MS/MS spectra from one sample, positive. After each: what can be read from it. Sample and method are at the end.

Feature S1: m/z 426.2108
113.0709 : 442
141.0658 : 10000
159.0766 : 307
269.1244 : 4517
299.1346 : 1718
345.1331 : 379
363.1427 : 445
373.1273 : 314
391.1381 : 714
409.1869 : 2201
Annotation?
Unassigned. RT = 4.9 min

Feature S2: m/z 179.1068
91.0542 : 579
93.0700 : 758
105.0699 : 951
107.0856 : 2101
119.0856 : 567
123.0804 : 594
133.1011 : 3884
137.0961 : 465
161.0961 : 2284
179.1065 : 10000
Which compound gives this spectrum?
Composition C11H15O2+; not identified further. Possibly formed in the source. RT = 5.0 min.
Fragment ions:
91.0542 C7H7+ (C4H8O2 lost)
93.0700 C7H9+ (C4H6O2 lost)
105.0699 C8H9+ (C3H6O2 lost)
107.0856 C8H11+ (C3H4O2 lost)
119.0856 C9H11+ (C2H4O2 lost)
137.0961 C9H13O+ (C2H2O lost)
161.0961 C11H13O+ (H2O lost)
179.1065 C11H15O2+ precursor

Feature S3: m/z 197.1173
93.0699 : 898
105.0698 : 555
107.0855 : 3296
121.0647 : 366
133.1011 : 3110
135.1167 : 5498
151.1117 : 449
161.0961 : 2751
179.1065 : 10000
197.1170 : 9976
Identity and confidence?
Level 2: Loliolide | C11H16O3 | [M+H]+ | CC1(C)CC(O)CC2(C)OC(=O)C=C12. RT = 5.0 min.
Fragment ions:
93.0699 C7H9+ (C4H8O3 lost)
105.0698 C8H9+ (C3H8O3 lost)
107.0855 C8H11+ (C3H6O3 lost)
121.0647 C8H9O+ (C3H8O2 lost)
135.1167 C10H15+ (CH2O3 lost)
151.1117 C10H15O+ (CH2O2 lost)
161.0961 C11H13O+ (2 H2O lost)
179.1065 C11H15O2+ (H2O lost)
197.1170 C11H17O3+ precursor

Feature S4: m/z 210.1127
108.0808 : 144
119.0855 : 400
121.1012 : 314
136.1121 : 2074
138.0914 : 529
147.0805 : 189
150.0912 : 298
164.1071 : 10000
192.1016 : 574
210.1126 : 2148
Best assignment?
Ion C11H16NO3+, likely [M+H]+ of C11H15NO3; structure open. RT = 5.0 min.
Fragment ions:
136.1121 C9H14N+ (C2H2O3 lost)
138.0914 C8H12NO+ (C3H4O2 lost)
164.1071 C10H14NO+ (CH2O2 lost)
192.1016 C11H14NO2+ (H2O lost)
210.1126 C11H16NO3+ precursor

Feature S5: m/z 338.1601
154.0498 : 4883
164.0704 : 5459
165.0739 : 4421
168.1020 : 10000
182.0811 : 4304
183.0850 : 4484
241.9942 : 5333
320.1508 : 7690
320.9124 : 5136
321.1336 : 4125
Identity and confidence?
Composition C17H24NO6+; not identified further. RT = 5.1 min.
Fragment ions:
154.0498 C7H8NO3+ (C10H16O3 lost)
164.0704 C9H10NO2+ (C8H14O4 lost)
168.1020 C9H14NO2+ (C8H10O4 lost)
182.0811 C9H12NO3+ (C8H12O3 lost)
321.1336 C17H21O6+ (NH3 lost)

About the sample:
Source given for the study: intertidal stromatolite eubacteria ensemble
Acquired on: Q Exactive
Study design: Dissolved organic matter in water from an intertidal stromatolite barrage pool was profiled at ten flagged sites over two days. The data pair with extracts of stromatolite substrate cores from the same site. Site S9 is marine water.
Run details: setting: stromatolite barrage pool; material: pool water (dissolved organic matter); site: S6; method: C18 reverse phase, positive ESI, Q Exactive; extract: methanol (100%)
Project: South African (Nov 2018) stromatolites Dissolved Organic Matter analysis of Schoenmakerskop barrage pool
